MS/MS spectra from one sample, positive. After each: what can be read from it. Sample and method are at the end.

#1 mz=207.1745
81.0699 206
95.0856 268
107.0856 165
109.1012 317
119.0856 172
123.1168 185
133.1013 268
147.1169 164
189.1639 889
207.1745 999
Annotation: Ion formula C14H23O+; adduct and structure open. Confidence 1.00. It comes off at 5.3 min.
Peak assignments: 207.1745 C14H23O+ (precursor); 189.1639 C14H21+ loss of H2O; 147.1169 C11H15+ loss of C3H8O; 133.1013 C10H13+ loss of C4H10O; 123.1168 C9H15+ loss of C5H8O; 119.0856 C9H11+ loss of C5H12O; 109.1012 C8H13+ loss of C6H10O; 107.0856 C8H11+ loss of C6H12O; 95.0856 C7H11+ loss of C7H12O; 81.0699 C6H9+ loss of C8H14O

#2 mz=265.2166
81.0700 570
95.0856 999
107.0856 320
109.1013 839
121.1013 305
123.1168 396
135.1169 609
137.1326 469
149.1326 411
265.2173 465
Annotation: Ion formula C17H29O2+; adduct and structure open. Confidence 1.00. It comes off at 5.5 min.
Peak assignments: 265.2173 C17H29O2+ (precursor); 149.1326 C11H17+ loss of C6H12O2; 137.1326 C10H17+ loss of C7H12O2; 135.1169 C10H15+ loss of C7H14O2; 123.1168 C9H15+ loss of C8H14O2; 121.1013 C9H13+ loss of C8H16O2; 109.1013 C8H13+ loss of C9H16O2; 107.0856 C8H11+ loss of C9H18O2; 95.0856 C7H11+ loss of C10H18O2; 81.0700 C6H9+ loss of C11H20O2

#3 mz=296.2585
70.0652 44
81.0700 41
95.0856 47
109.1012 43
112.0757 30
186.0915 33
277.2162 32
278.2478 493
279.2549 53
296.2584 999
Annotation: Ion formula C18H34NO2+; adduct and structure open. Confidence 1.00. It comes off at 5.0 min.
Peak assignments: 296.2584 C18H34NO2+ (precursor); 278.2478 C18H32NO+ loss of H2O; 112.0757 C6H10NO+ loss of C12H24O; 109.1012 C8H13+ loss of C10H21NO2; 95.0856 C7H11+; 81.0700 C6H9+; 70.0652 C4H8N+

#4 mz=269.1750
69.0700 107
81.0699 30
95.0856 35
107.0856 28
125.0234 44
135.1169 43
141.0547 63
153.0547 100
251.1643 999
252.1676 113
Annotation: Ion formula C15H25O4+; adduct and structure open. Confidence 1.00. It comes off at 5.1 min.
Peak assignments: 251.1643 C15H23O3+ loss of H2O; 153.0547 C8H9O3+ loss of C7H16O; 141.0547 C7H9O3+ loss of C8H16O; 135.1169 C10H15+ loss of C5H10O4; 125.0234 C6H5O3+ loss of C9H20O; 69.0700 C5H9+

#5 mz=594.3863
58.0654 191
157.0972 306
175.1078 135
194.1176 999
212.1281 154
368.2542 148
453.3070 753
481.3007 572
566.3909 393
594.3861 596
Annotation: C30H52N5O7+; most likely C30H51N5O7 as [M+H]+. No structure assigned. Confidence 1.00. It comes off at 5.4 min.
Candidates for C30H51N5O7 [M+H]+, with the chance of each: 0.11 Destruxin B, CCC(C)C1N=C(O)C2CCCN2C(=O)C(CC(C)C)OC(=O)CCN=C(O)C(C)N(C)C(=O)C(C(C)C)N(C)C1=O; 0.04 Bursaphelocide-B, CCC(C)C1N=C(O)C2CCCN2C(=O)C(C(C)CC)OC(=O)CCN=C(O)C(C)N(C)C(=O)C(C(C)C)N(C)C1=O; 0.85 something else
Peak assignments: 594.3861 C30H52N5O7+ (precursor); 566.3909 C29H52N5O6+ loss of CO; 453.3070 C23H41N4O5+ loss of C7H11NO2; 368.2542 C19H34N3O4+; 212.1281 C11H18NO3+; 194.1176 C11H16NO2+; 175.1078 C7H15N2O3+; 157.0972 C7H13N2O2+; 58.0654 C3H8N+

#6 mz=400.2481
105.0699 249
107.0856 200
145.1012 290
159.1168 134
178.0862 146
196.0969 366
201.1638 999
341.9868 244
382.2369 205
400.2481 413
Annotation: Tentative: Altersetin (C24H33NO4, [M+H]+), CC=CC=CC1C=CC2CC(C)CCC2C1(C)C(O)=C1C(=O)C(C(C)O)N=C1O, or a close isomer. Alternative with the same formula: CC=CC=CC1C=CC2CC(C)CCC2C1(C)C(=O)c1c(O)[nH]c(C(C)O)c1O. It comes off at 5.5 min.
Peak assignments: 400.2481 C24H34NO4+ (precursor); 382.2369 C24H32NO3+ loss of H2O; 201.1638 C15H21+ loss of C9H13NO4; 196.0969 C10H14NO3+; 178.0862 C10H12NO2+; 159.1168 C12H15+; 145.1012 C11H13+; 107.0856 C8H11+; 105.0699 C8H9+

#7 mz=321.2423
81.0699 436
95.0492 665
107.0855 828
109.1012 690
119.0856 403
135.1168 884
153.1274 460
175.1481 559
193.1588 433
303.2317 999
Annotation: C20H33O3+; most likely C20H32O3 as [M+H]+. No structure assigned. Confidence 0.77. It comes off at 5.6 min.
Peak assignments: 303.2317 C20H31O2+ loss of H2O; 193.1588 C13H21O+ loss of C7H12O2; 175.1481 C13H19+ loss of C7H14O3; 153.1274 C10H17O+ loss of C10H16O2; 135.1168 C10H15+ loss of C10H18O3; 119.0856 C9H11+; 109.1012 C8H13+; 107.0855 C8H11+; 95.0492 C6H7O+; 81.0699 C6H9+

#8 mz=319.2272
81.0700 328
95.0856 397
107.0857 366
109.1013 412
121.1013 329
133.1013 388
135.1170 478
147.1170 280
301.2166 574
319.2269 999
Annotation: Ion formula C20H31O3+; adduct and structure open. Confidence 1.00. It comes off at 5.1 min.
Peak assignments: 319.2269 C20H31O3+ (precursor); 301.2166 C20H29O2+ loss of H2O; 147.1170 C11H15+ loss of C9H16O3; 135.1170 C10H15+ loss of C10H16O3; 133.1013 C10H13+ loss of C10H18O3; 121.1013 C9H13+ loss of C11H18O3; 109.1013 C8H13+; 107.0857 C8H11+; 95.0856 C7H11+; 81.0700 C6H9+

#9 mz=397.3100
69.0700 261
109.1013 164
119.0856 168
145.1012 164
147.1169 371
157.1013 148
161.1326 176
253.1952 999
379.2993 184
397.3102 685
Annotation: Ion formula C27H41O2+; adduct and structure open. Confidence 1.00. It comes off at 5.7 min.
Peak assignments: 397.3102 C27H41O2+ (precursor); 379.2993 C27H39O+ loss of H2O; 253.1952 C19H25+ loss of C8H16O2; 161.1326 C12H17+; 157.1013 C12H13+; 147.1169 C11H15+; 145.1012 C11H13+; 119.0856 C9H11+; 109.1013 C8H13+; 69.0700 C5H9+

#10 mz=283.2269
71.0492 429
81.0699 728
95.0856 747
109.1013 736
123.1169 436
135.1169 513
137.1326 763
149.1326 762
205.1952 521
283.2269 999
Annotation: Ion formula C17H31O3+; adduct and structure open. Confidence 0.99. It comes off at 5.5 min.
Peak assignments: 283.2269 C17H31O3+ (precursor); 205.1952 C15H25+ loss of C2H6O3; 149.1326 C11H17+ loss of C6H14O3; 137.1326 C10H17+ loss of C7H14O3; 135.1169 C10H15+ loss of C7H16O3; 123.1169 C9H15+ loss of C8H16O3; 109.1013 C8H13+ loss of C9H18O3; 95.0856 C7H11+ loss of C10H20O3; 81.0699 C6H9+; 71.0492 C4H7O+

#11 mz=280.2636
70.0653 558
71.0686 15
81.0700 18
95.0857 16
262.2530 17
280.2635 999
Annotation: Ion formula C18H34NO+; adduct and structure open. Confidence 0.99. It comes off at 5.6 min.
Peak assignments: 280.2635 C18H34NO+ (precursor); 70.0653 C4H8N+

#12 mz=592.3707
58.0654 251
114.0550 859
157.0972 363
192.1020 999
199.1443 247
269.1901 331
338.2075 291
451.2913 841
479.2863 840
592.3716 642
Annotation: Ion formula C30H50N5O7+; adduct and structure open. Class: Peptidomimetics. Confidence 1.00. It comes off at 5.3 min.
Peak assignments: 592.3716 C30H50N5O7+ (precursor); 479.2863 C24H39N4O6+ loss of C6H11NO; 451.2913 C23H39N4O5+ loss of C7H11NO2; 338.2075 C17H28N3O4+; 269.1901 C19H25O+; 199.1443 C10H19N2O2+; 192.1020 C11H14NO2+; 157.0972 C7H13N2O2+; 114.0550 C5H8NO2+; 58.0654 C3H8N+

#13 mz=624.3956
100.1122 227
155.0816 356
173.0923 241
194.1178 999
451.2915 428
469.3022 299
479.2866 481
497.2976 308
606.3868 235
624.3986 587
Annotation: C31H54N5O8+; most likely C31H53N5O8 as [M+H]+. No structure assigned. Confidence 0.98. It comes off at 5.3 min.
Peak assignments: 624.3986 C31H54N5O8+ (precursor); 606.3868 C31H52N5O7+ loss of H2O; 497.2976 C24H41N4O7+ loss of C7H13NO; 479.2866 C24H39N4O6+ loss of C7H15NO2; 469.3022 C23H41N4O6+ loss of C8H13NO2; 451.2915 C23H39N4O5+ loss of C8H15NO3; 194.1178 C11H16NO2+; 173.0923 C7H13N2O3+; 155.0816 C7H11N2O2+; 100.1122 C6H14N+

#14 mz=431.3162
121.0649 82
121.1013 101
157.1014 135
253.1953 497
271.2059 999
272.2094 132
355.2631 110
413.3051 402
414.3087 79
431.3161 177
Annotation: Level 3: related to the [M+H]+ ion of diosgenin, CC1CCC2(OC1)OC1CC3C4CC=C5CC(O)CCC5(C)C4CCC3(C)C1C2C, with +O (+15.9949 Da). (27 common, 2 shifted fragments) So [M+H]+ of C27H42O4. The formula is firmer than the structure. It comes off at 5.2 min.
Peak assignments: 431.3161 C27H43O4+ (precursor); 271.2059 C19H27O+ loss of C8H16O3; 253.1953 C19H25+ loss of C8H18O4; 157.1014 C12H13+; 121.1013 C9H13+; 121.0649 C8H9O+

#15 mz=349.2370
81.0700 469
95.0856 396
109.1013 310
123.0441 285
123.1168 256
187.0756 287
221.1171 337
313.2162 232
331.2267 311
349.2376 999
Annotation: Ion formula C21H33O4+; adduct and structure open. Confidence 1.00. It comes off at 5.5 min.
Peak assignments: 349.2376 C21H33O4+ (precursor); 331.2267 C21H31O3+ loss of H2O; 313.2162 C21H29O2+ loss of 2 H2O; 221.1171 C13H17O3+ loss of C8H16O; 187.0756 C12H11O2+ loss of C9H22O2; 123.1168 C9H15+; 123.0441 C7H7O2+; 109.1013 C8H13+; 95.0856 C7H11+; 81.0700 C6H9+

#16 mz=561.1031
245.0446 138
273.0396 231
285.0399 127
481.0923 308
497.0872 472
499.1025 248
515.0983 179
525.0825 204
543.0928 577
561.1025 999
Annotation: Ion formula C29H21O12+; adduct and structure open. Confidence 0.99. It comes off at 5.6 min.
Peak assignments: 561.1025 C29H21O12+ (precursor); 543.0928 C29H19O11+ loss of H2O; 525.0825 C29H17O10+ loss of 2 H2O; 515.0983 C28H19O10+ loss of CH2O2; 499.1025 C28H19O9+ loss of CH2O3; 497.0872 C28H17O9+ loss of CH2O2 + H2O; 481.0923 C28H17O8+ loss of CH4O4; 285.0399 C15H9O6+; 273.0396 C14H9O6+; 245.0446 C13H9O5+

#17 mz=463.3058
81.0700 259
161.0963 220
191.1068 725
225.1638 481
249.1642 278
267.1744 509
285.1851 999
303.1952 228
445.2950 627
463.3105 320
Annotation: Ion formula C27H43O6+; adduct and structure open. Confidence 1.00. It comes off at 5.4 min.
Peak assignments: 463.3105 C27H43O6+ (precursor); 445.2950 C27H41O5+ loss of H2O; 303.1952 C19H27O3+ loss of C8H16O3; 285.1851 C19H25O2+ loss of C8H18O4; 249.1642 C19H21+; 225.1638 C17H21+; 191.1068 C12H15O2+; 161.0963 C11H13O+; 81.0700 C6H9+

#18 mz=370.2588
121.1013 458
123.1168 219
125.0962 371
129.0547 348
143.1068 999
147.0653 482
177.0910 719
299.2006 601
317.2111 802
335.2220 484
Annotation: C20H36NO5+; most likely C20H32O5 as [M+NH4]+. No structure assigned. Confidence 0.99. It comes off at 5.0 min.
Peak assignments: 335.2220 C20H31O4+ loss of H2O + NH3; 317.2111 C20H29O3+ loss of 2 H2O + NH3; 299.2006 C20H27O2+ loss of H9NO3; 177.0910 C11H13O2+ loss of C9H23NO3; 147.0653 C6H11O4+; 143.1068 C8H15O2+; 129.0547 C6H9O3+; 125.0962 C8H13O+; 123.1168 C9H15+; 121.1013 C9H13+

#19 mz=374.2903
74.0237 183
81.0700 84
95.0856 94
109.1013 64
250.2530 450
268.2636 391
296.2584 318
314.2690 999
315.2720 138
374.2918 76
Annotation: C20H40NO5+; most likely C20H39NO5 as [M+H]+. No structure assigned. Confidence 0.96. It comes off at 5.6 min.
Candidates for C20H39NO5 [M+H]+, with the chance of each: 0.12 CCCCCCCCCCCCCC(CC(O)C(N)C(=O)O)OC(C)=O (in silico); 0.88 something else
Peak assignments: 374.2918 C20H40NO5+ (precursor); 314.2690 C18H36NO3+ loss of C2H4O2; 296.2584 C18H34NO2+ loss of C2H6O3; 268.2636 C17H34NO+ loss of C3H6O4; 250.2530 C17H32N+ loss of C3H8O5; 109.1013 C8H13+; 95.0856 C7H11+; 81.0700 C6H9+; 74.0237 C2H4NO2+

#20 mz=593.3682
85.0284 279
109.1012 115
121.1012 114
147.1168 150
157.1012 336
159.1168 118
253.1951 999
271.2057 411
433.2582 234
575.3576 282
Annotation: Ion formula C33H53O9+; adduct and structure open. Confidence 1.00. It comes off at 5.0 min.
Peak assignments: 575.3576 C33H51O8+ loss of H2O; 433.2582 C25H37O6+ loss of C8H16O3; 271.2057 C19H27O+; 253.1951 C19H25+; 159.1168 C12H15+; 157.1012 C12H13+; 147.1168 C11H15+; 121.1012 C9H13+; 109.1012 C8H13+; 85.0284 C4H5O2+

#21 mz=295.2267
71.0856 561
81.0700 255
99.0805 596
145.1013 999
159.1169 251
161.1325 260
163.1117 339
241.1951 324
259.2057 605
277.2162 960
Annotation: Ion formula C18H31O3+; adduct and structure open. Confidence 1.00. It comes off at 5.5 min.
Peak assignments: 277.2162 C18H29O2+ loss of H2O; 259.2057 C18H27O+ loss of 2 H2O; 241.1951 C18H25+ loss of 3 H2O; 163.1117 C11H15O+ loss of C7H16O2; 161.1325 C12H17+ loss of C6H14O3; 159.1169 C12H15+ loss of C6H16O3; 145.1013 C11H13+ loss of C7H18O3; 99.0805 C6H11O+ loss of C12H20O2; 81.0700 C6H9+; 71.0856 C5H11+

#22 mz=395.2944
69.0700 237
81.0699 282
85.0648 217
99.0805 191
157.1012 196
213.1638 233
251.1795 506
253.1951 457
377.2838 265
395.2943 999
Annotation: Ion formula C27H39O2+; adduct and structure open. Confidence 1.00. It comes off at 5.3 min.
Peak assignments: 395.2943 C27H39O2+ (precursor); 377.2838 C27H37O+ loss of H2O; 253.1951 C19H25+ loss of C8H14O2; 251.1795 C19H23+ loss of C8H16O2; 213.1638 C16H21+ loss of C11H18O2; 157.1012 C12H13+; 99.0805 C6H11O+; 85.0648 C5H9O+; 81.0699 C6H9+; 69.0700 C5H9+

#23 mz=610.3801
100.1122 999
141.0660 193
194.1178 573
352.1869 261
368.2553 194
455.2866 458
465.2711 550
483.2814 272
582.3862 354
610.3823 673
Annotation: C30H52N5O8+; most likely C30H51N5O8 as [M+H]+. No structure assigned. Confidence 0.95. It comes off at 5.3 min.
Peak assignments: 610.3823 C30H52N5O8+ (precursor); 582.3862 C29H52N5O7+ loss of CO; 483.2814 C23H39N4O7+ loss of C7H13NO; 465.2711 C23H37N4O6+ loss of C7H15NO2; 455.2866 C22H39N4O6+ loss of C8H13NO2; 368.2553 C19H34N3O4+; 352.1869 C17H26N3O5+; 194.1178 C11H16NO2+; 141.0660 C6H9N2O2+; 100.1122 C6H14N+

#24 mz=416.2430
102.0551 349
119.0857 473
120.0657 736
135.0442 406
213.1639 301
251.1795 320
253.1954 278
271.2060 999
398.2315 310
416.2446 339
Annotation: Ion formula C24H34NO5+; adduct and structure open. Confidence 0.99. It comes off at 5.4 min.
Peak assignments: 416.2446 C24H34NO5+ (precursor); 398.2315 C24H32NO4+ loss of H2O; 271.2060 C19H27O+ loss of C5H7NO4; 253.1954 C19H25+ loss of C5H9NO5; 251.1795 C19H23+ loss of C5H11NO5; 213.1639 C16H21+; 135.0442 C8H7O2+; 120.0657 C4H10NO3+; 119.0857 C9H11+; 102.0551 C4H8NO2+

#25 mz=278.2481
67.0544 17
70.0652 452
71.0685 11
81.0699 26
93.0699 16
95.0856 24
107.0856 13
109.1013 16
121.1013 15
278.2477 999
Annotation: Ion formula C18H32NO+; adduct and structure open. Confidence 0.99. It comes off at 5.4 min.
Peak assignments: 278.2477 C18H32NO+ (precursor); 95.0856 C7H11+ loss of C11H21NO; 81.0699 C6H9+ loss of C12H23NO; 70.0652 C4H8N+

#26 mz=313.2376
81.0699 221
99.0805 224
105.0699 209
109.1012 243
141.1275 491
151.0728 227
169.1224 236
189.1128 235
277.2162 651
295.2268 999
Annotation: Ion formula C18H33O4+; adduct and structure open. Confidence 1.00. It comes off at 5.0 min.
Peak assignments: 295.2268 C18H31O3+ loss of H2O; 277.2162 C18H29O2+ loss of 2 H2O; 189.1128 C9H17O4+ loss of C9H16; 169.1224 C10H17O2+ loss of C8H16O2; 141.1275 C9H17O+ loss of C9H16O3; 109.1012 C8H13+; 105.0699 C8H9+; 99.0805 C6H11O+; 81.0699 C6H9+

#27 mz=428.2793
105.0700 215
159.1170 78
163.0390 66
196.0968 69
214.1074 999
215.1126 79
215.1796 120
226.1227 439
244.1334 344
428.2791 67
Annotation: Ion formula C26H38NO4+; adduct and structure open. Confidence 0.93. It comes off at 5.4 min.
Peak assignments: 428.2791 C26H38NO4+ (precursor); 244.1334 C15H18NO2+ loss of C11H20O2; 226.1227 C15H16NO+; 215.1796 C16H23+; 214.1074 C10H16NO4+; 196.0968 C10H14NO3+; 163.0390 C9H7O3+; 159.1170 C12H15+; 105.0700 C8H9+

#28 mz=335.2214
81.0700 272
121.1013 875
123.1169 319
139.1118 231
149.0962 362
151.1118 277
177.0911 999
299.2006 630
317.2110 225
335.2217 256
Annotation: Ion formula C20H31O4+; adduct and structure open. Confidence 1.00. It comes off at 5.0 min.
Peak assignments: 335.2217 C20H31O4+ (precursor); 317.2110 C20H29O3+ loss of H2O; 299.2006 C20H27O2+ loss of 2 H2O; 177.0911 C11H13O2+ loss of C9H18O2; 151.1118 C10H15O+ loss of C10H16O3; 149.0962 C10H13O+ loss of C10H18O3; 139.1118 C9H15O+ loss of C11H16O3; 123.1169 C9H15+; 121.1013 C9H13+; 81.0700 C6H9+

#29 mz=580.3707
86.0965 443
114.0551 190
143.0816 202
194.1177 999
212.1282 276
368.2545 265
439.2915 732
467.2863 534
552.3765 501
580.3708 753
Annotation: Level 3: C29H49N5O7 | [M+H]+ | destruxin B2 or isomer | CC(C)CC1OC(=O)CCNC(=O)C(C)N(C)C(=O)C(C(C)C)N(C)C(=O)C(C(C)C)NC(=O)C2CCCN2C1=O. It comes off at 5.4 min.
Peak assignments: 580.3708 C29H50N5O7+ (precursor); 467.2863 C23H39N4O6+ loss of C6H11NO; 439.2915 C22H39N4O5+ loss of C7H11NO2; 368.2545 C19H34N3O4+; 212.1282 C11H18NO3+; 194.1177 C11H16NO2+; 114.0551 C5H8NO2+; 86.0965 C5H12N+

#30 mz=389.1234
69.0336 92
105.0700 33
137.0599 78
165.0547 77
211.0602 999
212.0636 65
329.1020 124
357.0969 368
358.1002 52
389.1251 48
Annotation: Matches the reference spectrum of 3-O-methylfunicone. Formula C20H20O8, ion [M+H]+, structure O=c1c(C(=O)c2c(OC)cc(OC)cc2C(=O)OC)coc(C=CC)c1OC. It comes off at 5.2 min.
Peak assignments: 389.1251 C20H21O8+ (precursor); 357.0969 C19H17O7+ loss of CH4O; 329.1020 C18H17O6+ (*c1cc(OC)cc(OC)c1C(=O)c1coc(C=CC)c(OC)c1=O); 211.0602 C10H11O5+ loss of C10H10O3; 165.0547 C9H9O3+ (*c1coc(C=CC)c(OC)c1=O); 137.0599 C8H9O2+; 69.0336 C4H5O+

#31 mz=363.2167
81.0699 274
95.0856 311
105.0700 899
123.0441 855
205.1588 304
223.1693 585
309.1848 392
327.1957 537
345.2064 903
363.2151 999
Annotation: C21H31O5+; most likely C21H30O5 as [M+H]+. No structure assigned. Class: Prenol lipids. Confidence 0.96. It comes off at 5.4 min.
Candidates for C21H30O5 [M+H]+, with the chance of each: 0.08 Tricycloalternarene K, CC(CCCC(C)C1=CCC2(C)OC3=C(CC12)C(=O)CCC3O)C(=O)O; 0.04 CC(CCCC(C)C1=CCC2(C)OC3=C(CC12)C(=O)C(O)CC3)C(=O)O; 0.03 CC(C=O)=CCCC(C)C1=CCC(C)(O)C1CC1=C(O)CCC(O)C1=O; 0.85 something else
Peak assignments: 363.2151 C21H31O5+ (precursor); 345.2064 C21H29O4+ loss of H2O; 327.1957 C21H27O3+ loss of 2 H2O; 309.1848 C21H25O2+ loss of 3 H2O; 223.1693 C14H23O2+ loss of C7H8O3; 205.1588 C14H21O+ loss of C7H10O4; 123.0441 C7H7O2+; 105.0700 C8H9+; 95.0856 C7H11+; 81.0699 C6H9+

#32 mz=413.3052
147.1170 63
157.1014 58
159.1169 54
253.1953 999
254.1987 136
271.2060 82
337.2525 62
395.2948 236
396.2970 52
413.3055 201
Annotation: Ion formula C27H41O3+; adduct and structure open. Confidence 0.99. It comes off at 5.6 min.
Peak assignments: 413.3055 C27H41O3+ (precursor); 395.2948 C27H39O2+ loss of H2O; 337.2525 C24H33O+ loss of C3H8O2; 271.2060 C19H27O+ loss of C8H14O2; 253.1953 C19H25+ loss of C8H16O3; 159.1169 C12H15+; 157.1014 C12H13+; 147.1170 C11H15+

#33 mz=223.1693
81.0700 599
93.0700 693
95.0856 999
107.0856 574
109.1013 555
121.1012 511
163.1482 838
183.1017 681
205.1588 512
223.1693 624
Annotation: Ion formula C14H23O2+; adduct and structure open. Confidence 1.00. It comes off at 5.1 min.
Peak assignments: 223.1693 C14H23O2+ (precursor); 205.1588 C14H21O+ loss of H2O; 163.1482 C12H19+ loss of C2H4O2; 121.1012 C9H13+ loss of C5H10O2; 109.1013 C8H13+ loss of C6H10O2; 107.0856 C8H11+ loss of C6H12O2; 95.0856 C7H11+ loss of C7H12O2; 93.0700 C7H9+ loss of C7H14O2; 81.0700 C6H9+ loss of C8H14O2

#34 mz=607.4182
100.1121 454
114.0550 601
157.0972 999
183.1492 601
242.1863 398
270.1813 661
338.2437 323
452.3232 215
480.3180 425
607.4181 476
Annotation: C31H55N6O6+; most likely C31H54N6O6 as [M+H]+. No structure assigned. Confidence 0.99. It comes off at 5.2 min.
Peak assignments: 607.4181 C31H55N6O6+ (precursor); 480.3180 C24H42N5O5+ loss of C7H13NO; 452.3232 C23H42N5O4+ loss of C8H13NO2; 338.2437 C18H32N3O3+; 270.1813 C13H24N3O3+; 242.1863 C12H24N3O2+; 183.1492 C10H19N2O+; 157.0972 C7H13N2O2+; 114.0550 C5H8NO2+; 100.1121 C6H14N+

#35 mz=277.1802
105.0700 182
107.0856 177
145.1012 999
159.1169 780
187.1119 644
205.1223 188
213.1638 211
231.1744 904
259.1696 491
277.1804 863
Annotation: Ion formula C17H25O3+; adduct and structure open. Confidence 0.99. It comes off at 5.6 min.
Peak assignments: 277.1804 C17H25O3+ (precursor); 259.1696 C17H23O2+ loss of H2O; 231.1744 C16H23O+ loss of CH2O2; 213.1638 C16H21+ loss of CH2O2 + H2O; 205.1223 C13H17O2+ loss of C4H8O; 187.1119 C13H15O+ loss of C4H10O2; 159.1169 C12H15+ loss of C5H10O3; 145.1012 C11H13+ loss of C6H12O3; 107.0856 C8H11+ loss of C9H14O3; 105.0700 C8H9+ loss of C9H16O3

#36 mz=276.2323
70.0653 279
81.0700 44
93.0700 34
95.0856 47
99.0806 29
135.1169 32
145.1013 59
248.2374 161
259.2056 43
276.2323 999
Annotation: Ion formula C18H30NO+; adduct and structure open. Confidence 0.96. It comes off at 5.2 min.
Peak assignments: 276.2323 C18H30NO+ (precursor); 259.2056 C18H27O+ loss of NH3; 248.2374 C17H30N+ loss of CO; 145.1013 C11H13+ loss of C7H17NO; 135.1169 C10H15+ loss of C8H15NO; 99.0806 C6H11O+ loss of C12H19N; 95.0856 C7H11+ loss of C11H19NO; 93.0700 C7H9+ loss of C11H21NO; 81.0700 C6H9+ loss of C12H21NO; 70.0653 C4H8N+

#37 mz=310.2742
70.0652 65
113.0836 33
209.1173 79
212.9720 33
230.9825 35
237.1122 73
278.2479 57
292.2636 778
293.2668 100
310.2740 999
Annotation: Ion formula C19H36NO2+; adduct and structure open. Confidence 1.00. It comes off at 5.4 min.
Peak assignments: 310.2740 C19H36NO2+ (precursor); 292.2636 C19H34NO+ loss of H2O; 278.2479 C18H32NO+ loss of CH4O; 70.0652 C4H8N+

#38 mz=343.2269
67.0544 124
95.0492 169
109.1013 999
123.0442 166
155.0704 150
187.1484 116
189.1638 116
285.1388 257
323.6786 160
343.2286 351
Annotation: Ion formula C22H31O3+; adduct and structure open. Confidence 1.00. It comes off at 5.7 min.
Peak assignments: 343.2286 C22H31O3+ (precursor); 189.1638 C14H21+ loss of C8H10O3; 187.1484 C14H19+ loss of C8H12O3; 155.0704 C8H11O3+ loss of C14H20; 123.0442 C7H7O2+; 109.1013 C8H13+; 95.0492 C6H7O+; 67.0544 C5H7+

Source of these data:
Species: Alternaria
Instrument: Q Exactive
Study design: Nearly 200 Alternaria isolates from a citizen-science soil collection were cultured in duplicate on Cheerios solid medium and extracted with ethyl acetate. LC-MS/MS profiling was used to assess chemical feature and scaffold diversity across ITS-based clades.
Material: fungal culture extract
Extract: ethyl acetate
Time: 3 weeks
Method: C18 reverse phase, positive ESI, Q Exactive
Title: Chemical and Genetic Fungal Diversity
Repository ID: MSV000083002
